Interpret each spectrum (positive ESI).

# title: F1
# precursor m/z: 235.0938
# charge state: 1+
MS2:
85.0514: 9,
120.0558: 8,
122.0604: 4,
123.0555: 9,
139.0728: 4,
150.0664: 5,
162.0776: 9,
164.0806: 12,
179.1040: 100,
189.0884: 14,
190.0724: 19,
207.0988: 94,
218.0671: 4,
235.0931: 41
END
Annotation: Level 4: C9H11N6O2+. Eluted at 465 s.
Assigned peaks: m/z 120.0558 C6H6N3+; m/z 123.0555 C6H7N2O+; m/z 150.0664 C7H8N3O+; m/z 162.0776 C7H8N5+; m/z 164.0806 C6H8N6+•; m/z 179.1040 C7H11N6+; m/z 189.0884 C8H9N6+; m/z 190.0724 C8H8N5O+; m/z 207.0988 C8H11N6O+; m/z 218.0671 C9H8N5O2+; m/z 235.0931 C9H11N6O2+ precursor

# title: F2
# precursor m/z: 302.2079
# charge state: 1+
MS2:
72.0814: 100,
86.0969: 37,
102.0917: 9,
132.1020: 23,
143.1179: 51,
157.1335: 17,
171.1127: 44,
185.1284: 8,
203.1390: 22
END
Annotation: Likely formula C14H27N3O4 ([M+H]+, ion C14H28N3O4+). Eluted at 466 s.
Ranked candidates for C14H27N3O4 [M+H]+: Ala-Val-Ile, CCC(C)C(NC(=O)C(NC(=O)C(C)N)C(C)C)C(=O)O 0.17; Ala-Val-Leu, CC(C)CC(NC(=O)C(NC(=O)C(C)N)C(C)C)C(=O)O 0.12; not listed 0.71
Assigned peaks: m/z 72.0814 C4H10N+; m/z 86.0969 C5H12N+; m/z 102.0917 C5H12NO+; m/z 132.1020 C6H14NO2+; m/z 143.1179 C7H15N2O+; m/z 157.1335 C8H17N2O+; m/z 171.1127 C8H15N2O2+; m/z 185.1284 C9H17N2O2+; m/z 203.1390 C9H19N2O3+

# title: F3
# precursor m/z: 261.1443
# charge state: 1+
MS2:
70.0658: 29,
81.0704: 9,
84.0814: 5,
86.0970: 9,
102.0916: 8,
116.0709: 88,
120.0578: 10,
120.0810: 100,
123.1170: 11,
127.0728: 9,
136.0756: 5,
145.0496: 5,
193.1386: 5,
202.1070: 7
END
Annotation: Composition C11H21N2O5+; not identified further. Eluted at 468 s.
Assigned peaks: m/z 70.0658 C4H8N+; m/z 81.0704 C6H9+; m/z 84.0814 C5H10N+; m/z 86.0970 C5H12N+; m/z 102.0916 C5H12NO+; m/z 116.0709 C5H10NO2+; m/z 120.0578 C8H8O+•; m/z 120.0810 C8H10N+; m/z 123.1170 C9H15+; m/z 136.0756 C8H10NO+; m/z 145.0496 C6H9O4+; m/z 202.1070 C9H16NO4+

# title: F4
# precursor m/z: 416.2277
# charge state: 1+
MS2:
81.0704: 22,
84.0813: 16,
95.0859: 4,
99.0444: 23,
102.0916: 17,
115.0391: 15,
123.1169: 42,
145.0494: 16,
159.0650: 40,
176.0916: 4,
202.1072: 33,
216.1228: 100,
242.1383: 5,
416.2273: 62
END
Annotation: Likely formula C20H33NO8 ([M+H]+, ion C20H34NO8+). Eluted at 476 s.
Assigned peaks: m/z 81.0704 C6H9+; m/z 84.0813 C5H10N+; m/z 95.0859 C7H11+; m/z 99.0444 C5H7O2+; m/z 102.0916 C5H12NO+; m/z 115.0391 C5H7O3+; m/z 123.1169 C9H15+; m/z 145.0494 C6H9O4+; m/z 159.0650 C7H11O4+; m/z 176.0916 C7H14NO4+; m/z 202.1072 C9H16NO4+; m/z 216.1228 C10H18NO4+; m/z 416.2273 C20H34NO8+ precursor

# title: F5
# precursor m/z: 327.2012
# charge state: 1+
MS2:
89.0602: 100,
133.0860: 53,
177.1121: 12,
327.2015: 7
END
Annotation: Composition C14H31O8+; not identified further. Eluted at 481 s.
Assigned peaks: m/z 89.0602 C4H9O2+; m/z 133.0860 C6H13O3+; m/z 177.1121 C8H17O4+; m/z 327.2015 C14H31O8+ precursor

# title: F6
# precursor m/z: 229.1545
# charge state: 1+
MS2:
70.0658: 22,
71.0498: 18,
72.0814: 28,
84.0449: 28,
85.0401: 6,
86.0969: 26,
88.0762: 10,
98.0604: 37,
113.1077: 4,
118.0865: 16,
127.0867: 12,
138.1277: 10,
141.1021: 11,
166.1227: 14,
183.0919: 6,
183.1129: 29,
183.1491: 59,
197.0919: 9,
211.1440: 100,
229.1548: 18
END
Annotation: Composition C11H21N2O3+; not identified further. Eluted at 481 s.
Assigned peaks: m/z 70.0658 C4H8N+; m/z 71.0498 C4H7O+; m/z 72.0814 C4H10N+; m/z 84.0449 C4H6NO+; m/z 85.0401 C3H5N2O+; m/z 86.0969 C5H12N+; m/z 88.0762 C4H10NO+; m/z 98.0604 C5H8NO+; m/z 113.1077 C6H13N2+; m/z 118.0865 C5H12NO2+; m/z 127.0867 C6H11N2O+; m/z 138.1277 C9H16N+; m/z 141.1021 C7H13N2O+; m/z 166.1227 C10H16NO+; m/z 183.1129 C9H15N2O2+; m/z 183.1491 C10H19N2O+; m/z 211.1440 C11H19N2O2+; m/z 229.1548 C11H21N2O3+ precursor

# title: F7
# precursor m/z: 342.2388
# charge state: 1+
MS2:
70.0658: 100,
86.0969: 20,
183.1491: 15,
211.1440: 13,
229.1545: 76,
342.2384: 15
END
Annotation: [M+H]+ of diprotin A (C17H31N3O4); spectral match. CCC(C)C(N)C(=O)N1CCCC1C(=O)NC(C(=O)O)C(C)CC A positional isomer or stereoisomer could give the same spectrum. Eluted at 483 s.
Assigned peaks: m/z 70.0658 C4H8N+; m/z 86.0969 C5H12N+; m/z 183.1491 C10H19N2O+; m/z 211.1440 C11H19N2O2+; m/z 229.1545 C11H21N2O3+; m/z 342.2384 C17H32N3O4+ precursor

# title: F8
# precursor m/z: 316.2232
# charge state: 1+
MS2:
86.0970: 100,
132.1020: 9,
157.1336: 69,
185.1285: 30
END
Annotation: Likely formula C15H29N3O4 ([M+H]+, ion C15H30N3O4+). Eluted at 483 s.
Ranked candidates for C15H29N3O4 [M+H]+: Leu-Ala-Leu, CC(C)CC(N)C(=O)NC(C)C(=O)NC(CC(C)C)C(=O)O 0.13; not listed 0.87
Assigned peaks: m/z 86.0970 C5H12N+; m/z 132.1020 C6H14NO2+; m/z 157.1336 C8H17N2O+; m/z 185.1285 C9H17N2O2+

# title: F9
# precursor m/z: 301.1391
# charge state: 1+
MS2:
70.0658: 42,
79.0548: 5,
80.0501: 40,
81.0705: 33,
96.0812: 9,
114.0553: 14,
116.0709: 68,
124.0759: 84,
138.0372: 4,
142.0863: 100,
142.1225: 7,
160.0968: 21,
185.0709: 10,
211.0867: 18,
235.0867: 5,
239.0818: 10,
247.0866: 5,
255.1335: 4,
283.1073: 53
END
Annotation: Likely formula C13H20N2O6 ([M+H]+, ion C13H21N2O6+). Eluted at 486 s.
Assigned peaks: m/z 70.0658 C4H8N+; m/z 79.0548 C6H7+; m/z 80.0501 C5H6N+; m/z 81.0705 C6H9+; m/z 96.0812 C6H10N+; m/z 114.0553 C5H8NO2+; m/z 116.0709 C5H10NO2+; m/z 124.0759 C7H10NO+; m/z 142.0863 C7H12NO2+; m/z 142.1225 C8H16NO+; m/z 160.0968 C7H14NO3+; m/z 185.0709 C11H9N2O+; m/z 211.0867 C13H11N2O+

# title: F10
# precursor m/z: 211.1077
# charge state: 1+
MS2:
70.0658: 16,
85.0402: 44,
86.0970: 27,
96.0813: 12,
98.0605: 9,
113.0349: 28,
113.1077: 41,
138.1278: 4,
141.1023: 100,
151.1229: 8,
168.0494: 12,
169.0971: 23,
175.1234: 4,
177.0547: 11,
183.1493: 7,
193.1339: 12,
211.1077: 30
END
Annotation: Composition C10H15N2O3+; not identified further. Eluted at 486 s.
Ranked candidates for C10H14N2O3 [M+H]+: 1-acetyl-3-(2-methylpropylidene)piperazine-2,5-dione, CC(=O)N1CC(=O)NC(=CC(C)C)C1=O 0.12; not listed 0.88
Assigned peaks: m/z 70.0658 C4H8N+; m/z 85.0402 C3H5N2O+; m/z 86.0970 C5H12N+; m/z 96.0813 C6H10N+; m/z 98.0605 C5H8NO+; m/z 113.0349 C4H5N2O2+; m/z 113.1077 C6H13N2+; m/z 141.1023 C7H13N2O+; m/z 169.0971 C8H13N2O2+; m/z 211.1077 C10H15N2O3+ precursor

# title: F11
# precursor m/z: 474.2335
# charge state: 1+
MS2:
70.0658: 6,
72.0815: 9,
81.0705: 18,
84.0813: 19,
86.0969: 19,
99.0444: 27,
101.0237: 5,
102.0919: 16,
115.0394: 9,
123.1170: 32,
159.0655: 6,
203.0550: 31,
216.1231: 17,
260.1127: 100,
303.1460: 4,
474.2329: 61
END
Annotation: Tentative composition C22H36NO10+. Eluted at 491 s.
Assigned peaks: m/z 70.0658 C4H8N+; m/z 72.0815 C4H10N+; m/z 81.0705 C6H9+; m/z 84.0813 C5H10N+; m/z 86.0969 C5H12N+; m/z 99.0444 C5H7O2+; m/z 101.0237 C4H5O3+; m/z 102.0919 C5H12NO+; m/z 115.0394 C5H7O3+; m/z 123.1170 C9H15+; m/z 159.0655 C7H11O4+; m/z 203.0550 C8H11O6+; m/z 216.1231 C10H18NO4+; m/z 260.1127 C11H18NO6+; m/z 474.2329 C22H36NO10+ precursor

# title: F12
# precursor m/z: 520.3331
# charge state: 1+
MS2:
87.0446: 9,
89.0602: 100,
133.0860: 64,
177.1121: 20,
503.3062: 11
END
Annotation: C22H46O12, seen as [M+NH4]+. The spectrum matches undecaethylene glycol, OCCOCCOCCOCCOCCOCCOCCOCCOCCOCCOCCO (MSI level 2). Regioisomers cannot be ruled out by MS2. Eluted at 501 s.
Assigned peaks: m/z 87.0446 C4H7O2+; m/z 89.0602 C4H9O2+ (*CCOCCO); m/z 133.0860 C6H13O3+ (*CCOCCOCCO); m/z 177.1121 C8H17O4+ (*CCOCCOCCOCCO); m/z 503.3062 C22H47O12+

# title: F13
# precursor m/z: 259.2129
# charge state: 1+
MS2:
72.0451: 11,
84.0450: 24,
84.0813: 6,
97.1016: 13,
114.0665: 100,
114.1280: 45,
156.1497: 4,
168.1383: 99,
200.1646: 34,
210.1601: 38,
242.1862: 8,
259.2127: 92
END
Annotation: Likely formula C12H26N4O2 ([M+H]+, ion C12H27N4O2+). Eluted at 503 s.
Assigned peaks: m/z 72.0451 C3H6NO+; m/z 84.0450 C4H6NO+; m/z 84.0813 C5H10N+; m/z 97.1016 C7H13+; m/z 114.0665 C4H8N3O+; m/z 114.1280 C7H16N+; m/z 156.1497 C8H18N3+; m/z 168.1383 C10H18NO+; m/z 200.1646 C11H22NO2+; m/z 210.1601 C11H20N3O+; m/z 242.1862 C12H24N3O2+; m/z 259.2127 C12H27N4O2+ precursor

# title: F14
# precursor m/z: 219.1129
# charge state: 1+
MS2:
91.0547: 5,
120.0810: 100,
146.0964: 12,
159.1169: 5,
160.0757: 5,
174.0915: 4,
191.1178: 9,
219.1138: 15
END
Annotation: Likely formula C12H14N2O2 ([M+H]+, ion C12H15N2O2+). Likely class: Carboxylic acids and derivatives. Eluted at 504 s.
Ranked candidates for C12H14N2O2 [M+H]+: Cyclo(L-Phe-Ala), CC1NC(=O)C(Cc2ccccc2)NC1=O 0.11; not listed 0.89
Assigned peaks: m/z 91.0547 C7H7+; m/z 120.0810 C8H10N+; m/z 146.0964 C10H12N+; m/z 160.0757 C10H10NO+; m/z 174.0915 C11H12NO+; m/z 191.1178 C11H15N2O+; m/z 219.1138 C12H15N2O2+ precursor

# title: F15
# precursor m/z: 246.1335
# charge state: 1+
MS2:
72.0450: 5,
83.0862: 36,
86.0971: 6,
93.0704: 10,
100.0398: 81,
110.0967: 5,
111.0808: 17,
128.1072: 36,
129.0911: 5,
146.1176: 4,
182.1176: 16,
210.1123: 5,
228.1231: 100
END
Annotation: Likely formula C11H19NO5 ([M+H]+, ion C11H20NO5+). Eluted at 506 s.
Ranked candidates for C11H19NO5 [M+H]+: O=C(O)CCCCCCNC(=O)CCC(=O)O (in silico) 0.14; 6-(3-carboxypropanoylamino)-2-methylhexanoic acid, CC(CCCCNC(=O)CCC(=O)O)C(=O)O 0.05; not listed 0.81
Assigned peaks: m/z 72.0450 C3H6NO+; m/z 83.0862 C6H11+; m/z 86.0971 C5H12N+; m/z 93.0704 C7H9+; m/z 100.0398 C4H6NO2+; m/z 110.0967 C7H12N+; m/z 111.0808 C7H11O+; m/z 128.1072 C7H14NO+; m/z 129.0911 C7H13O2+; m/z 146.1176 C7H16NO2+; m/z 182.1176 C10H16NO2+; m/z 210.1123 C11H16NO3+; m/z 228.1231 C11H18NO4+

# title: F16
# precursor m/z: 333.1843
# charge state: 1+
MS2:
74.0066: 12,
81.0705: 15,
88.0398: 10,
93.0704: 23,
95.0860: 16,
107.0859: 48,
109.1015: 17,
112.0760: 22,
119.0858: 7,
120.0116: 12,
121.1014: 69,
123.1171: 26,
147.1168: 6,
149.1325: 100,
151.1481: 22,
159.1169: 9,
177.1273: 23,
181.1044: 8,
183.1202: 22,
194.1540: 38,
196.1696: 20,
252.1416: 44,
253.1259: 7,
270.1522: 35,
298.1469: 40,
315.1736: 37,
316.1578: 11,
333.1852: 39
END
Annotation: Likely formula C15H28N2O4S ([M+H]+, ion C15H29N2O4S+). Likely class: Carboxylic acids and derivatives. Eluted at 507 s.
Assigned peaks: m/z 74.0066 C2H4NS+; m/z 81.0705 C6H9+; m/z 88.0398 C3H6NO2+; m/z 93.0704 C7H9+; m/z 95.0860 C7H11+; m/z 107.0859 C8H11+; m/z 109.1015 C8H13+; m/z 112.0760 C6H10NO+; m/z 119.0858 C9H11+; m/z 120.0116 C3H6NO2S+; m/z 121.1014 C9H13+; m/z 123.1171 C9H15+; m/z 147.1168 C11H15+; m/z 149.1325 C11H17+; m/z 151.1481 C11H19+; m/z 159.1169 C12H15+; m/z 177.1273 C12H17O+; m/z 181.1044 C11H17S+; m/z 183.1202 C11H19S+; m/z 194.1540 C12H20NO+; m/z 196.1696 C12H22NO+; m/z 252.1416 C14H22NOS+; m/z 253.1259 C14H21O2S+; m/z 270.1522 C14H24NO2S+; m/z 298.1469 C15H24NO3S+; m/z 315.1736 C15H27N2O3S+; m/z 316.1578 C15H26NO4S+; m/z 333.1852 C15H29N2O4S+ precursor

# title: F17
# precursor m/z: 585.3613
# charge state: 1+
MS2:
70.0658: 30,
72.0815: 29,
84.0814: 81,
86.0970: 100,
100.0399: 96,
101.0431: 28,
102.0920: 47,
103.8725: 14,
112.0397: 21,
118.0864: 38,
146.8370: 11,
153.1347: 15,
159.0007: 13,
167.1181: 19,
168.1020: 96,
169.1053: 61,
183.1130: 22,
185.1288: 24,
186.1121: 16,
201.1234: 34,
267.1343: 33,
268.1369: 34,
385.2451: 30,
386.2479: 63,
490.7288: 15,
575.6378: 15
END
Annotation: C27H48N6O8, [M+H]+: dehydroxynocardamine or an isomer (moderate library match). O=C1CCC(=O)NCCCCCN(O)C(=O)CCC(=O)NCCCCCN(O)C(=O)CCC(=O)NCCCCCN1. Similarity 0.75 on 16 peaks. Eluted at 507 s.
Assigned peaks: m/z 84.0814 C5H10N+; m/z 86.0970 C5H12N+; m/z 100.0399 C4H6NO2+; m/z 102.0920 C5H12NO+; m/z 112.0397 C5H6NO2+; m/z 167.1181 C9H15N2O+; m/z 168.1020 C9H14NO2+; m/z 183.1130 C9H15N2O2+; m/z 185.1288 C9H17N2O2+; m/z 186.1121 C9H16NO3+; m/z 201.1234 C9H17N2O3+; m/z 267.1343 C13H19N2O4+; m/z 385.2451 C18H33N4O5+

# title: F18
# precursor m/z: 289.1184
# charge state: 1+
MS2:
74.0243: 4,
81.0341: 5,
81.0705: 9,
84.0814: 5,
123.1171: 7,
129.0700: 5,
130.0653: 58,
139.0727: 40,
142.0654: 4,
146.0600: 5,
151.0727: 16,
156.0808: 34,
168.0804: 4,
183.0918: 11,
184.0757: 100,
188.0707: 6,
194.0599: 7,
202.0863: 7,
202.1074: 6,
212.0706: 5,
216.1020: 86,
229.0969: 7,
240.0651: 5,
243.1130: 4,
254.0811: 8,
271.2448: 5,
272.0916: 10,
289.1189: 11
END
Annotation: Ion C15H17N2O4+; neutral C15H16N2O4, RDBE 9; structure open. Eluted at 508 s.
Assigned peaks: m/z 74.0243 C2H4NO2+; m/z 81.0341 C5H5O+; m/z 81.0705 C6H9+; m/z 84.0814 C5H10N+; m/z 129.0700 C10H9+; m/z 130.0653 C9H8N+; m/z 139.0727 C3H11N2O4+; m/z 142.0654 C10H8N+; m/z 146.0600 C9H8NO+; m/z 156.0808 C11H10N+; m/z 168.0804 C12H10N+; m/z 183.0918 C12H11N2+; m/z 184.0757 C12H10NO+; m/z 188.0707 C11H10NO2+; m/z 194.0599 C13H8NO+; m/z 202.0863 C12H12NO2+; m/z 212.0706 C13H10NO2+; m/z 216.1020 C13H14NO2+; m/z 229.0969 C13H13N2O2+; m/z 243.1130 C14H15N2O2+; m/z 254.0811 C15H12NO3+; m/z 272.0916 C15H14NO4+; m/z 289.1189 C15H17N2O4+ precursor

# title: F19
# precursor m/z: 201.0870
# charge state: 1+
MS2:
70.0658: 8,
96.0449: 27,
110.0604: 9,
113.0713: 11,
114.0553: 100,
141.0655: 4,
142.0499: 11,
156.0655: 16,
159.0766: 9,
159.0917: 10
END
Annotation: Composition C8H13N2O4+; not identified further. Eluted at 512 s.
Assigned peaks: m/z 70.0658 C4H8N+; m/z 96.0449 C5H6NO+; m/z 110.0604 C6H8NO+; m/z 113.0713 C5H9N2O+; m/z 114.0553 C5H8NO2+; m/z 141.0655 C6H9N2O2+; m/z 142.0499 C6H8NO3+; m/z 156.0655 C7H10NO3+; m/z 159.0766 C6H11N2O3+

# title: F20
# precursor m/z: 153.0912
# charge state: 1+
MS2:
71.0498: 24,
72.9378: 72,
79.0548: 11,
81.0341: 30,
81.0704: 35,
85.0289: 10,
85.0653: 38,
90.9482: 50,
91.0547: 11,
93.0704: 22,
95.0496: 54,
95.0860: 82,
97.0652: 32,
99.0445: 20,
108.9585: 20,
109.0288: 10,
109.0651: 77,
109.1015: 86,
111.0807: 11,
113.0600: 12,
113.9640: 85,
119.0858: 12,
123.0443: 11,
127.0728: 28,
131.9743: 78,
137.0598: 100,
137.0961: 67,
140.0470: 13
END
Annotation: Composition C9H13O2+; not identified further. Eluted at 513 s.
Assigned peaks: m/z 71.0498 C4H7O+; m/z 79.0548 C6H7+; m/z 81.0341 C5H5O+; m/z 81.0704 C6H9+; m/z 85.0289 C4H5O2+; m/z 85.0653 C5H9O+; m/z 91.0547 C7H7+; m/z 93.0704 C7H9+; m/z 95.0496 C6H7O+; m/z 95.0860 C7H11+; m/z 97.0652 C6H9O+; m/z 99.0445 C5H7O2+; m/z 109.0288 C6H5O2+; m/z 109.0651 C7H9O+; m/z 109.1015 C8H13+; m/z 111.0807 C7H11O+; m/z 113.0600 C6H9O2+; m/z 123.0443 C7H7O2+; m/z 137.0598 C8H9O2+

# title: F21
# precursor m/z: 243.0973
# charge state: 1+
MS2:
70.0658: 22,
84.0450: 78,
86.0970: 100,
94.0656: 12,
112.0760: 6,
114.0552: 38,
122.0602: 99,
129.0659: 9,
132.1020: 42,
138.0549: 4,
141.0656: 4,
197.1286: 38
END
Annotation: Composition C10H15N2O5+; not identified further. Eluted at 516 s.
Assigned peaks: m/z 70.0658 C4H8N+; m/z 84.0450 C4H6NO+; m/z 86.0970 C5H12N+; m/z 94.0656 C6H8N+; m/z 112.0760 C6H10NO+; m/z 114.0552 C5H8NO2+; m/z 122.0602 C7H8NO+; m/z 129.0659 C5H9N2O2+; m/z 138.0549 C7H8NO2+; m/z 141.0656 C6H9N2O2+

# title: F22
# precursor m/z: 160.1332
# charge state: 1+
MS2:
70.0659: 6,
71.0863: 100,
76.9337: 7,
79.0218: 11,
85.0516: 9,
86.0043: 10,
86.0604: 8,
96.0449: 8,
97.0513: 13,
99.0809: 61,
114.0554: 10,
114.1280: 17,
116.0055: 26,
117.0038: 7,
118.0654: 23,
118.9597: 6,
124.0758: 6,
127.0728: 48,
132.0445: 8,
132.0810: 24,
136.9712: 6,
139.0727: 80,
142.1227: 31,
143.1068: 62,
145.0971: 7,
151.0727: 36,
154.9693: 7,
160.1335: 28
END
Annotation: Composition C8H18NO2+; not identified further. Eluted at 519 s.
Assigned peaks: m/z 70.0659 C4H8N+; m/z 71.0863 C5H11+; m/z 86.0604 C4H8NO+; m/z 99.0809 C6H11O+; m/z 114.1280 C7H16N+; m/z 142.1227 C8H16NO+; m/z 143.1068 C8H15O2+; m/z 160.1335 C8H18NO2+ precursor

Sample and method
Study organism: Streptomyces
MS platform: Q Exactive
Extract: methanol
Title: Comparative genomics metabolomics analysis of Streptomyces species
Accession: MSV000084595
